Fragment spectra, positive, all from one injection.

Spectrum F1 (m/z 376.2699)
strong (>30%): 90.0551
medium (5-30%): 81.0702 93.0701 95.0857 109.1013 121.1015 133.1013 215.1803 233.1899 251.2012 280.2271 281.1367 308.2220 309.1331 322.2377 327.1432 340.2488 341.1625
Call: Ion C19H38NO6+, likely [M+H]+ of C19H37NO6; structure open. Likely class: Carboxylic acids and derivatives. (p = 0.94). It comes off at 6.3 min.
Peak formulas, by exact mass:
- 340.2488 C19H34NO4+ (2 H2O lost)
- 322.2377 C19H32NO3+ (3 H2O lost)
- 308.2220 C18H30NO3+ (CH8O3 lost)
- 280.2271 C17H30NO2+ (C2H8O4 lost)
- 251.2012 C16H27O2+ (C3H11NO4 lost)
- 233.1899 C16H25O+ (C3H13NO5 lost)
- 215.1803 C16H23+ (C3H15NO6 lost)
- 133.1013 C10H13+
- 121.1015 C9H13+
- 109.1013 C8H13+
- 95.0857 C7H11+
- 93.0701 C7H9+
- 90.0551 C3H8NO2+
- 81.0702 C6H9+

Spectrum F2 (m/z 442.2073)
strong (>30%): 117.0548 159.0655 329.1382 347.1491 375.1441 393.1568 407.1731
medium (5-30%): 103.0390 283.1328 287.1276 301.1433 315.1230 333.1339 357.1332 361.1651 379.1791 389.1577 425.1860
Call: Ion C21H32NO9+, likely [M+NH4]+ of C21H28O9; structure open. (p = 0.98). It comes off at 6.3 min.
Peak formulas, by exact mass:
- 375.1441 C20H23O7+ (CH9NO2 lost)
- 361.1651 C20H25O6+ (CH7NO3 lost)
- 357.1332 C20H21O6+ (CH11NO3 lost)
- 347.1491 C19H23O6+ (C2H9NO3 lost)
- 333.1339 C18H21O6+ (C3H11NO3 lost)
- 329.1382 C19H21O5+ (C2H11NO4 lost)
- 315.1230 C18H19O5+ (C3H13NO4 lost)
- 301.1433 C18H21O4+ (C3H11NO5 lost)
- 283.1328 C18H19O3+ (C3H13NO6 lost)
- 159.0655 C7H11O4+
- 117.0548 C5H9O3+
- 103.0390 C4H7O3+

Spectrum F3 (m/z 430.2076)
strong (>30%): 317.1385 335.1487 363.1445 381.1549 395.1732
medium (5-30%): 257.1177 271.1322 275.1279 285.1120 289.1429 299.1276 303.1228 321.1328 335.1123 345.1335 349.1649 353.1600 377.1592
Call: Ion C20H32NO9+, likely [M+NH4]+ of C20H28O9; structure open. (p = 0.97). It comes off at 6.3 min.
Peak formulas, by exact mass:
- 381.1549 C19H25O8+ (CH7NO lost)
- 377.1592 C20H25O7+ (2 H2O + NH3 lost)
- 363.1445 C19H23O7+ (CH9NO2 lost)
- 353.1600 C18H25O7+ (C2H7NO2 lost)
- 349.1649 C19H25O6+ (CH7NO3 lost)
- 345.1335 C19H21O6+ (CH11NO3 lost)
- 335.1487 C18H23O6+ (C2H9NO3 lost)
- 335.1123 C17H19O7+ (C3H13NO2 lost)
- 321.1328 C17H21O6+ (C3H11NO3 lost)
- 317.1385 C18H21O5+ (C2H11NO4 lost)
- 303.1228 C17H19O5+ (C3H13NO4 lost)
- 299.1276 C18H19O4+ (C2H13NO5 lost)
- 289.1429 C17H21O4+ (C3H11NO5 lost)
- 285.1120 C17H17O4+ (C3H15NO5 lost)
- 271.1322 C17H19O3+ (C3H13NO6 lost)

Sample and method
Source given for the study: environmental samples
Instrument: Q Exactive
Study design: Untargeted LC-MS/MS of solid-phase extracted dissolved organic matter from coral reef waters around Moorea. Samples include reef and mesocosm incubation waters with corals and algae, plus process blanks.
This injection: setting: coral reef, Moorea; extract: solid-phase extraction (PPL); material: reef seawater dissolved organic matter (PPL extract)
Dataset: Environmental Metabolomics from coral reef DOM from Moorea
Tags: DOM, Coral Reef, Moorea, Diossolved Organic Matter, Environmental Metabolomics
